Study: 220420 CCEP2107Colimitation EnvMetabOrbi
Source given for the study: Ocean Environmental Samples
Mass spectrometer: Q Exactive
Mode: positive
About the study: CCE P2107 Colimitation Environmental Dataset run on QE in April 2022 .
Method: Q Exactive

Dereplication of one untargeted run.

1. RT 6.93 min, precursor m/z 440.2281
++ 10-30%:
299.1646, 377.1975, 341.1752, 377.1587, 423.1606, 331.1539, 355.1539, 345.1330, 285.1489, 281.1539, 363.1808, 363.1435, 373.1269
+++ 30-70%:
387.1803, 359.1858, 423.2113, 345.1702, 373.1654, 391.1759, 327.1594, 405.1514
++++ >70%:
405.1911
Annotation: Likely formula C22H30O8 ([M+NH4]+, ion C22H34NO8+).
Peak formulas, by exact mass: 405.1911 C22H29O7+ (H2O + NH3 lost); 391.1759 C21H27O7+ (CH7NO lost); 387.1803 C22H27O6+ (2 H2O + NH3 lost); 373.1654 C21H25O6+ (CH9NO2 lost); 363.1808 C20H27O6+ (C2H7NO2 lost); 363.1435 C19H23O7+ (C3H11NO lost); 359.1858 C21H27O5+ (CH7NO3 lost); 355.1539 C21H23O5+ (CH11NO3 lost); 345.1702 C20H25O5+ (C2H9NO3 lost); 345.1330 C19H21O6+ (C3H13NO2 lost); 341.1752 C21H25O4+ (CH9NO4 lost); 331.1539 C19H23O5+; 327.1594 C20H23O4+; 299.1646 C19H23O3+; 281.1539 C19H21O2+

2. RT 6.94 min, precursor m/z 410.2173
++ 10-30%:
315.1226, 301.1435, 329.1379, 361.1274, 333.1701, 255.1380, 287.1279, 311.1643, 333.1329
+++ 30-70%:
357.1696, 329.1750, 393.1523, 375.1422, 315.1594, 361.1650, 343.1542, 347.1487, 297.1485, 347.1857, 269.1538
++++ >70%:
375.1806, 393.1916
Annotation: Likely formula C21H28O7 ([M+NH4]+, ion C21H32NO7+).
Peak formulas, by exact mass: 393.1916 C21H29O7+ (NH3 lost); 375.1806 C21H27O6+ (H2O + NH3 lost); 361.1650 C20H25O6+ (CH7NO lost); 357.1696 C21H25O5+ (2 H2O + NH3 lost); 347.1857 C20H27O5+ (CH5NO2 lost); 347.1487 C19H23O6+ (C2H9NO lost); 343.1542 C20H23O5+ (CH9NO2 lost); 333.1701 C19H25O5+ (C2H7NO2 lost); 333.1329 C18H21O6+ (C3H11NO lost); 329.1750 C20H25O4+ (CH7NO3 lost); 329.1379 C19H21O5+ (C2H11NO2 lost); 315.1594 C19H23O4+ (C2H9NO3 lost); 315.1226 C18H19O5+ (C3H13NO2 lost); 311.1643 C20H23O3+ (CH9NO4 lost); 301.1435 C18H21O4+; 297.1485 C19H21O3+; 269.1538 C18H21O2+

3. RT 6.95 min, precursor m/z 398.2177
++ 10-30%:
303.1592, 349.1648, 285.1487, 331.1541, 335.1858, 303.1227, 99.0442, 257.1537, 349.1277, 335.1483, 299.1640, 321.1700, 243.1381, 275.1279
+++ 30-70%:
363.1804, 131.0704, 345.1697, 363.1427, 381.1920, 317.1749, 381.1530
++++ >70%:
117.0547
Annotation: Likely formula C20H28O7 ([M+NH4]+, ion C20H32NO7+).
Peak formulas, by exact mass: 381.1920 C20H29O7+ (NH3 lost); 363.1804 C20H27O6+ (H2O + NH3 lost); 349.1648 C19H25O6+ (CH7NO lost); 345.1697 C20H25O5+ (2 H2O + NH3 lost); 335.1858 C19H27O5+ (CH5NO2 lost); 335.1483 C18H23O6+ (C2H9NO lost); 331.1541 C19H23O5+ (CH9NO2 lost); 321.1700 C18H25O5+ (C2H7NO2 lost); 317.1749 C19H25O4+ (CH7NO3 lost); 303.1592 C18H23O4+ (C2H9NO3 lost); 303.1227 C17H19O5+ (C3H13NO2 lost); 299.1640 C19H23O3+ (CH9NO4 lost); 285.1487 C18H21O3+; 257.1537 C17H21O2+; 131.0704 C6H11O3+; 117.0547 C5H9O3+; 99.0442 C5H7O2+

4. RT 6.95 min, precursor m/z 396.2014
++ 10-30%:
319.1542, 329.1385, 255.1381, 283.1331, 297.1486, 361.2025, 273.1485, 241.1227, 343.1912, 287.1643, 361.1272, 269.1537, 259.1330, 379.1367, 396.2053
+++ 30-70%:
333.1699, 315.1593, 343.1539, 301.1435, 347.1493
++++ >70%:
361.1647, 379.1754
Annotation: Likely formula C20H26O7 ([M+NH4]+, ion C20H30NO7+).
Peak formulas, by exact mass: 396.2053 C20H30NO7+ (precursor); 379.1754 C20H27O7+ (NH3 lost); 361.1647 C20H25O6+ (H2O + NH3 lost); 347.1493 C19H23O6+ (CH7NO lost); 343.1539 C20H23O5+ (2 H2O + NH3 lost); 333.1699 C19H25O5+ (CH5NO2 lost); 329.1385 C19H21O5+ (CH9NO2 lost); 319.1542 C18H23O5+ (C2H7NO2 lost); 315.1593 C19H23O4+ (CH7NO3 lost); 301.1435 C18H21O4+ (C2H9NO3 lost); 297.1486 C19H21O3+ (CH9NO4 lost); 287.1643 C18H23O3+; 283.1331 C18H19O3+; 273.1485 C17H21O3+; 269.1537 C18H21O2+; 259.1330 C16H19O3+; 255.1381 C17H19O2+

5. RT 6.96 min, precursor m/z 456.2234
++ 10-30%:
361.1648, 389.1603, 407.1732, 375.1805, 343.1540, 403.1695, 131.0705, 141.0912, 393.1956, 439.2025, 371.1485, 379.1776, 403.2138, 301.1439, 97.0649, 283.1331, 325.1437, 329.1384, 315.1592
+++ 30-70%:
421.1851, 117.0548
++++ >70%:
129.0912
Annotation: Likely formula C22H30O9 ([M+NH4]+, ion C22H34NO9+).
Peak formulas, by exact mass: 421.1851 C22H29O8+ (H2O + NH3 lost); 389.1603 C21H25O7+ (CH9NO2 lost); 375.1805 C21H27O6+ (CH7NO3 lost); 371.1485 C21H23O6+ (CH11NO3 lost); 361.1648 C20H25O6+ (C2H9NO3 lost); 343.1540 C20H23O5+; 329.1384 C19H21O5+; 325.1437 C20H21O4+; 315.1592 C19H23O4+; 141.0912 C8H13O2+; 131.0705 C6H11O3+; 129.0912 C7H13O2+; 117.0548 C5H9O3+; 97.0649 C6H9O+

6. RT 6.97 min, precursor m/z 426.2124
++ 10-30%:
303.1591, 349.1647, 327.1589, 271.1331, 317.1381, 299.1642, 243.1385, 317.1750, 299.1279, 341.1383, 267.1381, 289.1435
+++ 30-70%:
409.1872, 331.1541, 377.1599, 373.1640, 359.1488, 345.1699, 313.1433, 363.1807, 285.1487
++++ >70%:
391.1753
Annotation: Likely formula C21H28O8 ([M+NH4]+, ion C21H32NO8+).
Peak formulas, by exact mass: 409.1872 C21H29O8+ (NH3 lost); 391.1753 C21H27O7+ (H2O + NH3 lost); 377.1599 C20H25O7+ (CH7NO lost); 373.1640 C21H25O6+ (2 H2O + NH3 lost); 363.1807 C20H27O6+ (CH5NO2 lost); 359.1488 C20H23O6+ (CH9NO2 lost); 349.1647 C19H25O6+ (C2H7NO2 lost); 345.1699 C20H25O5+ (CH7NO3 lost); 341.1383 C20H21O5+ (CH11NO3 lost); 331.1541 C19H23O5+ (C2H9NO3 lost); 327.1589 C20H23O4+ (CH9NO4 lost); 317.1750 C19H25O4+; 317.1381 C18H21O5+; 313.1433 C19H21O4+; 303.1591 C18H23O4+; 299.1642 C19H23O3+; 299.1279 C18H19O4+; 289.1435 C17H21O4+; 285.1487 C18H21O3+; 267.1381 C18H19O2+; 243.1385 C16H19O2+

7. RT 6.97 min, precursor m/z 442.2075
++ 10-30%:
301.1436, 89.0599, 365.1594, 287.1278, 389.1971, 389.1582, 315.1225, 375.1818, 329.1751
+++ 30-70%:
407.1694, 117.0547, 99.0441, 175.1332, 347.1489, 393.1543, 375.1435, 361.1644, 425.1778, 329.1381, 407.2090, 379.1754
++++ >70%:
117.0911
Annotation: Likely formula C21H28O9 ([M+NH4]+, ion C21H32NO9+).
Peak formulas, by exact mass: 407.1694 C21H27O8+ (H2O + NH3 lost); 393.1543 C20H25O8+ (CH7NO lost); 379.1754 C20H27O7+ (CH5NO2 lost); 375.1435 C20H23O7+ (CH9NO2 lost); 365.1594 C19H25O7+ (C2H7NO2 lost); 361.1644 C20H25O6+ (CH7NO3 lost); 347.1489 C19H23O6+ (C2H9NO3 lost); 329.1751 C20H25O4+; 329.1381 C19H21O5+; 315.1225 C18H19O5+; 301.1436 C18H21O4+; 175.1332 C9H19O3+; 117.0911 C6H13O2+; 117.0547 C5H9O3+; 99.0441 C5H7O2+; 89.0599 C4H9O2+

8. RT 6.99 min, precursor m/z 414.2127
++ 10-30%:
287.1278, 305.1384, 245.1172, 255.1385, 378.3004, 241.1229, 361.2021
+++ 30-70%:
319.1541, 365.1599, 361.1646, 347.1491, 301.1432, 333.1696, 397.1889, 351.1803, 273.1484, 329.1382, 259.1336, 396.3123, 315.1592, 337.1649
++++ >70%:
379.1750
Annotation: Likely formula C20H28O8 ([M+NH4]+, ion C20H32NO8+).
Peak formulas, by exact mass: 379.1750 C20H27O7+ (H2O + NH3 lost); 365.1599 C19H25O7+ (CH7NO lost); 361.1646 C20H25O6+ (2 H2O + NH3 lost); 351.1803 C19H27O6+ (CH5NO2 lost); 347.1491 C19H23O6+ (CH9NO2 lost); 337.1649 C18H25O6+ (C2H7NO2 lost); 333.1696 C19H25O5+ (CH7NO3 lost); 329.1382 C19H21O5+ (CH11NO3 lost); 319.1541 C18H23O5+ (C2H9NO3 lost); 315.1592 C19H23O4+ (CH9NO4 lost); 305.1384 C17H21O5+; 301.1432 C18H21O4+; 287.1278 C17H19O4+; 273.1484 C17H21O3+; 255.1385 C17H19O2+

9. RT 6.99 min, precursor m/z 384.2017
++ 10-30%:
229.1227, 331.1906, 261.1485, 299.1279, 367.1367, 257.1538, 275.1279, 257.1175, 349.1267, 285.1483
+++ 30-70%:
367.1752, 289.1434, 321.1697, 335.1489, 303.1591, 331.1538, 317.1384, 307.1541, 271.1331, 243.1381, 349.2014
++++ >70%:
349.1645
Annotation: Likely formula C19H26O7 ([M+NH4]+, ion C19H30NO7+).
Peak formulas, by exact mass: 367.1752 C19H27O7+ (NH3 lost); 349.1645 C19H25O6+ (H2O + NH3 lost); 335.1489 C18H23O6+ (CH7NO lost); 331.1538 C19H23O5+ (2 H2O + NH3 lost); 321.1697 C18H25O5+ (CH5NO2 lost); 317.1384 C18H21O5+ (CH9NO2 lost); 307.1541 C17H23O5+ (C2H7NO2 lost); 303.1591 C18H23O4+ (CH7NO3 lost); 299.1279 C18H19O4+ (CH11NO3 lost); 289.1434 C17H21O4+ (C2H9NO3 lost); 285.1483 C18H21O3+ (CH9NO4 lost); 275.1279 C16H19O4+; 271.1331 C17H19O3+; 261.1485 C16H21O3+; 257.1538 C17H21O2+; 257.1175 C16H17O3+; 243.1381 C16H19O2+

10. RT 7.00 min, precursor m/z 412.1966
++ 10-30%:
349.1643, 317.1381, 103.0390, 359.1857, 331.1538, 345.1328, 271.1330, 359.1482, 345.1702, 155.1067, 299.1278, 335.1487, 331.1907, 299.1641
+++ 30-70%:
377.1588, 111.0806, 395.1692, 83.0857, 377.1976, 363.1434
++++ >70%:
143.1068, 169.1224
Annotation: Likely formula C20H26O8 ([M+NH4]+, ion C20H30NO8+).
Peak formulas, by exact mass: 395.1692 C20H27O8+ (NH3 lost); 377.1588 C20H25O7+ (H2O + NH3 lost); 363.1434 C19H23O7+ (CH7NO lost); 359.1482 C20H23O6+ (2 H2O + NH3 lost); 349.1643 C19H25O6+ (CH5NO2 lost); 345.1328 C19H21O6+ (CH9NO2 lost); 335.1487 C18H23O6+ (C2H7NO2 lost); 331.1538 C19H23O5+ (CH7NO3 lost); 317.1381 C18H21O5+ (C2H9NO3 lost); 299.1641 C19H23O3+; 299.1278 C18H19O4+; 271.1330 C17H19O3+; 169.1224 C10H17O2+; 155.1067 C9H15O2+; 143.1068 C8H15O2+; 111.0806 C7H11O+; 103.0390 C4H7O3+; 83.0857 C6H11+

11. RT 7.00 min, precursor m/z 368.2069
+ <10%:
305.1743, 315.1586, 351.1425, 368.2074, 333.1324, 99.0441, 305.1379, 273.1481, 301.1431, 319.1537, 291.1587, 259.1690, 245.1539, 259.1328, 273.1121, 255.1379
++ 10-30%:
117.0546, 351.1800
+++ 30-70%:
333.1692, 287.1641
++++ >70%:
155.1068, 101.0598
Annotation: Likely formula C19H26O6 ([M+NH4]+, ion C19H30NO6+).
Peak formulas, by exact mass: 368.2074 C19H30NO6+ (precursor); 351.1800 C19H27O6+ (NH3 lost); 333.1692 C19H25O5+ (H2O + NH3 lost); 319.1537 C18H23O5+ (CH7NO lost); 315.1586 C19H23O4+ (2 H2O + NH3 lost); 305.1743 C18H25O4+ (CH5NO2 lost); 305.1379 C17H21O5+ (C2H9NO lost); 301.1431 C18H21O4+ (CH9NO2 lost); 291.1587 C17H23O4+ (C2H7NO2 lost); 287.1641 C18H23O3+ (CH7NO3 lost); 273.1481 C17H21O3+ (C2H9NO3 lost); 259.1690 C17H23O2+; 245.1539 C16H21O2+; 155.1068 C9H15O2+; 117.0546 C5H9O3+; 101.0598 C5H9O2+; 99.0441 C5H7O2+

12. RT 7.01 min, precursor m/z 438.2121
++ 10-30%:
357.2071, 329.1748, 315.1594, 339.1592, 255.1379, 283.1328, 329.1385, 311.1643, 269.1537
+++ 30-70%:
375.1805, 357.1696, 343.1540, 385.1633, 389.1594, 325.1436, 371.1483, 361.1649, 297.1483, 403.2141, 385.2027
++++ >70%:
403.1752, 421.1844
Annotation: Likely formula C22H28O8 ([M+NH4]+, ion C22H32NO8+).
Peak formulas, by exact mass: 403.1752 C22H27O7+ (H2O + NH3 lost); 389.1594 C21H25O7+ (CH7NO lost); 375.1805 C21H27O6+ (CH5NO2 lost); 371.1483 C21H23O6+ (CH9NO2 lost); 361.1649 C20H25O6+ (C2H7NO2 lost); 357.1696 C21H25O5+ (CH7NO3 lost); 343.1540 C20H23O5+ (C2H9NO3 lost); 339.1592 C21H23O4+ (CH9NO4 lost); 329.1748 C20H25O4+; 329.1385 C19H21O5+; 325.1436 C20H21O4+; 315.1594 C19H23O4+; 311.1643 C20H23O3+; 297.1483 C19H21O3+; 269.1537 C18H21O2+; 255.1379 C17H19O2+

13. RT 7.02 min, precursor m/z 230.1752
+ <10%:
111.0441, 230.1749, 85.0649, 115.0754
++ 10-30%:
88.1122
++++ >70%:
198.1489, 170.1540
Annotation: Likely formula C12H23NO3 ([M+H]+, ion C12H24NO3+). Class: Fatty Acyls.
Peak formulas, by exact mass: 230.1749 C12H24NO3+ (precursor); 198.1489 C11H20NO2+ (CH4O lost); 170.1540 C10H20NO+ (C2H4O2 lost); 111.0441 C6H7O2+; 88.1122 C5H14N+; 85.0649 C5H9O+

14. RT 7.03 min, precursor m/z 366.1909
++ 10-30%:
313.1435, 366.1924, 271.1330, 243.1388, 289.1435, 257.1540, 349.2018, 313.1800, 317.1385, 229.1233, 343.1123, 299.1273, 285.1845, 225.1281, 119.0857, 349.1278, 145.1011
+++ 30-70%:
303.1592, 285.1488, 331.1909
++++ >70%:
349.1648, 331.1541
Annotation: Likely formula C19H24O6 ([M+NH4]+, ion C19H28NO6+).
Peak formulas, by exact mass: 366.1924 C19H28NO6+ (precursor); 349.1648 C19H25O6+ (NH3 lost); 331.1541 C19H23O5+ (H2O + NH3 lost); 317.1385 C18H21O5+ (CH7NO lost); 313.1435 C19H21O4+ (2 H2O + NH3 lost); 303.1592 C18H23O4+ (CH5NO2 lost); 299.1273 C18H19O4+ (CH9NO2 lost); 289.1435 C17H21O4+ (C2H7NO2 lost); 285.1488 C18H21O3+ (CH7NO3 lost); 271.1330 C17H19O3+ (C2H9NO3 lost); 257.1540 C17H21O2+; 243.1388 C16H19O2+; 229.1233 C15H17O2+; 225.1281 C16H17O+; 145.1011 C11H13+; 119.0857 C9H11+

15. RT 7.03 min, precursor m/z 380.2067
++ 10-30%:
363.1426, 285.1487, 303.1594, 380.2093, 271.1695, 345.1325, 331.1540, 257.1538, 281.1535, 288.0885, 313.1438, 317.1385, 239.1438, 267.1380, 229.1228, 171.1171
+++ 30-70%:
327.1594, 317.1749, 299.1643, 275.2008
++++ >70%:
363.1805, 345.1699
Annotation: Likely formula C20H26O6 ([M+NH4]+, ion C20H30NO6+).
Peak formulas, by exact mass: 380.2093 C20H30NO6+ (precursor); 363.1805 C20H27O6+ (NH3 lost); 345.1699 C20H25O5+ (H2O + NH3 lost); 331.1540 C19H23O5+ (CH7NO lost); 327.1594 C20H23O4+ (2 H2O + NH3 lost); 317.1749 C19H25O4+ (CH5NO2 lost); 317.1385 C18H21O5+ (C2H9NO lost); 313.1438 C19H21O4+ (CH9NO2 lost); 303.1594 C18H23O4+ (C2H7NO2 lost); 299.1643 C19H23O3+ (CH7NO3 lost); 285.1487 C18H21O3+ (C2H9NO3 lost); 281.1535 C19H21O2+ (CH9NO4 lost); 275.2008 C18H27O2+; 271.1695 C18H23O2+; 267.1380 C18H19O2+; 257.1538 C17H21O2+; 239.1438 C17H19O+; 229.1228 C15H17O2+; 171.1171 C13H15+

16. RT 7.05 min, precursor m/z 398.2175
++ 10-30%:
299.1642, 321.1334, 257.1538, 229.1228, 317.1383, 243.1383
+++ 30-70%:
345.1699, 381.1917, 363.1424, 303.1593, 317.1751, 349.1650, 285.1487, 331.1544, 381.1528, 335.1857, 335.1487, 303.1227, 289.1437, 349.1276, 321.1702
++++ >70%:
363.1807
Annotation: Likely formula C20H28O7 ([M+NH4]+, ion C20H32NO7+).
Peak formulas, by exact mass: 381.1917 C20H29O7+ (NH3 lost); 363.1807 C20H27O6+ (H2O + NH3 lost); 349.1650 C19H25O6+ (CH7NO lost); 345.1699 C20H25O5+ (2 H2O + NH3 lost); 335.1857 C19H27O5+ (CH5NO2 lost); 335.1487 C18H23O6+ (C2H9NO lost); 331.1544 C19H23O5+ (CH9NO2 lost); 321.1702 C18H25O5+ (C2H7NO2 lost); 321.1334 C17H21O6+ (C3H11NO lost); 317.1751 C19H25O4+ (CH7NO3 lost); 317.1383 C18H21O5+ (C2H11NO2 lost); 303.1593 C18H23O4+ (C2H9NO3 lost); 303.1227 C17H19O5+ (C3H13NO2 lost); 299.1642 C19H23O3+ (CH9NO4 lost); 289.1437 C17H21O4+; 285.1487 C18H21O3+; 257.1538 C17H21O2+

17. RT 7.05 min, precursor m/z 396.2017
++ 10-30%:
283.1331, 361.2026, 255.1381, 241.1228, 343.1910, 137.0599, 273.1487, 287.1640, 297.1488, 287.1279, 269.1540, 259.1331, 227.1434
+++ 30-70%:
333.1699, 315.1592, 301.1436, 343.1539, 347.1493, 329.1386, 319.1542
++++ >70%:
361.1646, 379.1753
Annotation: Likely formula C20H26O7 ([M+NH4]+, ion C20H30NO7+).
Peak formulas, by exact mass: 379.1753 C20H27O7+ (NH3 lost); 361.1646 C20H25O6+ (H2O + NH3 lost); 347.1493 C19H23O6+ (CH7NO lost); 343.1539 C20H23O5+ (2 H2O + NH3 lost); 333.1699 C19H25O5+ (CH5NO2 lost); 329.1386 C19H21O5+ (CH9NO2 lost); 319.1542 C18H23O5+ (C2H7NO2 lost); 315.1592 C19H23O4+ (CH7NO3 lost); 301.1436 C18H21O4+ (C2H9NO3 lost); 297.1488 C19H21O3+ (CH9NO4 lost); 287.1640 C18H23O3+; 287.1279 C17H19O4+; 283.1331 C18H19O3+; 273.1487 C17H21O3+; 269.1540 C18H21O2+; 259.1331 C16H19O3+; 255.1381 C17H19O2+; 227.1434 C16H19O+; 137.0599 C8H9O2+

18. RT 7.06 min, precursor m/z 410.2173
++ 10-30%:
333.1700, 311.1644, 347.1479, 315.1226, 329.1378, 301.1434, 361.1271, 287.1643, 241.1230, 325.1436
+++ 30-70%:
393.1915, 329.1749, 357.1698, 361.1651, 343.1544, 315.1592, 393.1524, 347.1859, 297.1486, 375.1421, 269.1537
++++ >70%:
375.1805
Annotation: Likely formula C21H28O7 ([M+NH4]+, ion C21H32NO7+).
Peak formulas, by exact mass: 393.1915 C21H29O7+ (NH3 lost); 375.1805 C21H27O6+ (H2O + NH3 lost); 361.1651 C20H25O6+ (CH7NO lost); 357.1698 C21H25O5+ (2 H2O + NH3 lost); 347.1859 C20H27O5+ (CH5NO2 lost); 343.1544 C20H23O5+ (CH9NO2 lost); 333.1700 C19H25O5+ (C2H7NO2 lost); 329.1749 C20H25O4+ (CH7NO3 lost); 329.1378 C19H21O5+ (C2H11NO2 lost); 325.1436 C20H21O4+ (CH11NO3 lost); 315.1592 C19H23O4+ (C2H9NO3 lost); 315.1226 C18H19O5+ (C3H13NO2 lost); 311.1644 C20H23O3+ (CH9NO4 lost); 301.1434 C18H21O4+; 297.1486 C19H21O3+; 287.1643 C18H23O3+; 269.1537 C18H21O2+

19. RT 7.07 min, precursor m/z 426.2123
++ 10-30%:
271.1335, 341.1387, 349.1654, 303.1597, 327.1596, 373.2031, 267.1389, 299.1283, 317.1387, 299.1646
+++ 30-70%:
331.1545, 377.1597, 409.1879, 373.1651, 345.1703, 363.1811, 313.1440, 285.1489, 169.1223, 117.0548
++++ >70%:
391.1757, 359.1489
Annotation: Likely formula C21H28O8 ([M+NH4]+, ion C21H32NO8+).
Peak formulas, by exact mass: 391.1757 C21H27O7+ (H2O + NH3 lost); 377.1597 C20H25O7+ (CH7NO lost); 373.1651 C21H25O6+ (2 H2O + NH3 lost); 363.1811 C20H27O6+ (CH5NO2 lost); 359.1489 C20H23O6+ (CH9NO2 lost); 349.1654 C19H25O6+ (C2H7NO2 lost); 345.1703 C20H25O5+ (CH7NO3 lost); 341.1387 C20H21O5+ (CH11NO3 lost); 331.1545 C19H23O5+ (C2H9NO3 lost); 327.1596 C20H23O4+ (CH9NO4 lost); 317.1387 C18H21O5+; 313.1440 C19H21O4+; 303.1597 C18H23O4+; 299.1646 C19H23O3+; 299.1283 C18H19O4+; 285.1489 C18H21O3+; 267.1389 C18H19O2+; 169.1223 C10H17O2+; 117.0548 C5H9O3+

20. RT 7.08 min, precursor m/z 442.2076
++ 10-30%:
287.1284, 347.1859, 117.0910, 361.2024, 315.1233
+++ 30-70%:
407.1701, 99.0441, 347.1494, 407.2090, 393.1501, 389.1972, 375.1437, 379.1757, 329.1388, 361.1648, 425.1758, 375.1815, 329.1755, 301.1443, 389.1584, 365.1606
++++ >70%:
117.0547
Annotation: Likely formula C21H28O9 ([M+NH4]+, ion C21H32NO9+).
Peak formulas, by exact mass: 407.1701 C21H27O8+ (H2O + NH3 lost); 379.1757 C20H27O7+ (CH5NO2 lost); 375.1437 C20H23O7+ (CH9NO2 lost); 365.1606 C19H25O7+ (C2H7NO2 lost); 361.1648 C20H25O6+ (CH7NO3 lost); 347.1859 C20H27O5+ (CH5NO4 lost); 347.1494 C19H23O6+ (C2H9NO3 lost); 329.1755 C20H25O4+; 329.1388 C19H21O5+; 315.1233 C18H19O5+; 301.1443 C18H21O4+; 117.0910 C6H13O2+; 117.0547 C5H9O3+; 99.0441 C5H7O2+

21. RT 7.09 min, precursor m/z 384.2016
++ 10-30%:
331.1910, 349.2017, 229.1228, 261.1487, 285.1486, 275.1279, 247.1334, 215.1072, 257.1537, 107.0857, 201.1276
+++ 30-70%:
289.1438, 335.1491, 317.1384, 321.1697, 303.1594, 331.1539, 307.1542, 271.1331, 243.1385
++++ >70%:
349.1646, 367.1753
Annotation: Likely formula C19H26O7 ([M+NH4]+, ion C19H30NO7+).
Peak formulas, by exact mass: 367.1753 C19H27O7+ (NH3 lost); 349.1646 C19H25O6+ (H2O + NH3 lost); 335.1491 C18H23O6+ (CH7NO lost); 331.1539 C19H23O5+ (2 H2O + NH3 lost); 321.1697 C18H25O5+ (CH5NO2 lost); 317.1384 C18H21O5+ (CH9NO2 lost); 307.1542 C17H23O5+ (C2H7NO2 lost); 303.1594 C18H23O4+ (CH7NO3 lost); 289.1438 C17H21O4+ (C2H9NO3 lost); 285.1486 C18H21O3+ (CH9NO4 lost); 275.1279 C16H19O4+; 271.1331 C17H19O3+; 261.1487 C16H21O3+; 257.1537 C17H21O2+; 247.1334 C15H19O3+; 243.1385 C16H19O2+; 201.1276 C14H17O+; 107.0857 C8H11+

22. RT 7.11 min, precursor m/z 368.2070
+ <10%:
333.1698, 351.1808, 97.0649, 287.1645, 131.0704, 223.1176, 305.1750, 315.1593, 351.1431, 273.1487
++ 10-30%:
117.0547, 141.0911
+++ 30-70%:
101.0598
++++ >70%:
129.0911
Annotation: Likely formula C19H26O6 ([M+NH4]+, ion C19H30NO6+).
Peak formulas, by exact mass: 351.1808 C19H27O6+ (NH3 lost); 333.1698 C19H25O5+ (H2O + NH3 lost); 315.1593 C19H23O4+ (2 H2O + NH3 lost); 305.1750 C18H25O4+ (CH5NO2 lost); 287.1645 C18H23O3+ (CH7NO3 lost); 223.1176 C9H19O6+; 141.0911 C8H13O2+; 131.0704 C6H11O3+; 129.0911 C7H13O2+; 117.0547 C5H9O3+; 101.0598 C5H9O2+; 97.0649 C6H9O+

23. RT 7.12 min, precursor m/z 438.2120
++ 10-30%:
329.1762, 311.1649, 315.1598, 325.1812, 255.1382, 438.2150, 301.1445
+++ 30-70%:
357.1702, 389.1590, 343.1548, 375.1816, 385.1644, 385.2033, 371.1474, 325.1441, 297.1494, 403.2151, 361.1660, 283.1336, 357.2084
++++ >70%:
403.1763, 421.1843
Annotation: Likely formula C22H28O8 ([M+NH4]+, ion C22H32NO8+).
Peak formulas, by exact mass: 438.2150 C22H32NO8+ (precursor); 403.1763 C22H27O7+ (H2O + NH3 lost); 389.1590 C21H25O7+ (CH7NO lost); 385.1644 C22H25O6+ (2 H2O + NH3 lost); 375.1816 C21H27O6+ (CH5NO2 lost); 361.1660 C20H25O6+ (C2H7NO2 lost); 357.1702 C21H25O5+ (CH7NO3 lost); 343.1548 C20H23O5+ (C2H9NO3 lost); 325.1441 C20H21O4+; 315.1598 C19H23O4+; 311.1649 C20H23O3+; 301.1445 C18H21O4+; 297.1494 C19H21O3+; 255.1382 C17H19O2+

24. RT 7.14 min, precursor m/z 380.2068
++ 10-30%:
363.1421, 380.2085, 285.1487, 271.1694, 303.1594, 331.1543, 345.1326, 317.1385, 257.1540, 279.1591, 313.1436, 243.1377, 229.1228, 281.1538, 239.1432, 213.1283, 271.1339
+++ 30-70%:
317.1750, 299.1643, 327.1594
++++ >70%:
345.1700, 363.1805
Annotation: Likely formula C20H26O6 ([M+NH4]+, ion C20H30NO6+).
Peak formulas, by exact mass: 380.2085 C20H30NO6+ (precursor); 363.1805 C20H27O6+ (NH3 lost); 345.1700 C20H25O5+ (H2O + NH3 lost); 331.1543 C19H23O5+ (CH7NO lost); 327.1594 C20H23O4+ (2 H2O + NH3 lost); 317.1750 C19H25O4+ (CH5NO2 lost); 317.1385 C18H21O5+ (C2H9NO lost); 313.1436 C19H21O4+ (CH9NO2 lost); 303.1594 C18H23O4+ (C2H7NO2 lost); 299.1643 C19H23O3+ (CH7NO3 lost); 285.1487 C18H21O3+ (C2H9NO3 lost); 281.1538 C19H21O2+ (CH9NO4 lost); 279.1591 C16H23O4+; 271.1694 C18H23O2+; 271.1339 C17H19O3+; 257.1540 C17H21O2+; 243.1377 C16H19O2+; 239.1432 C17H19O+; 229.1228 C15H17O2+; 213.1283 C15H17O+

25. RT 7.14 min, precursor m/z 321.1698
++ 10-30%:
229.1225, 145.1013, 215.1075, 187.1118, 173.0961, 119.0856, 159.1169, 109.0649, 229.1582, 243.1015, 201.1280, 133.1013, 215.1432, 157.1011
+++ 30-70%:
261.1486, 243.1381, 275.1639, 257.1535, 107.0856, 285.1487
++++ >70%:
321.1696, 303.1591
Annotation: The ion is C18H25O5+.
Peak formulas, by exact mass: 321.1696 C18H25O5+ (precursor); 303.1591 C18H23O4+ (H2O lost); 285.1487 C18H21O3+ (2 H2O lost); 275.1639 C17H23O3+ (CH2O2 lost); 261.1486 C16H21O3+ (C2H4O2 lost); 257.1535 C17H21O2+ (CH2O2 + H2O lost); 243.1381 C16H19O2+ (C2H6O3 lost); 243.1015 C15H15O3+ (C3H10O2 lost); 229.1582 C16H21O+ (C2H4O4 lost); 229.1225 C15H17O2+ (C3H8O3 lost); 215.1432 C15H19O+; 215.1075 C14H15O2+; 201.1280 C14H17O+; 187.1118 C13H15O+; 173.0961 C12H13O+; 159.1169 C12H15+; 157.1011 C12H13+; 145.1013 C11H13+; 133.1013 C10H13+; 119.0856 C9H11+; 109.0649 C7H9O+; 107.0856 C8H11+
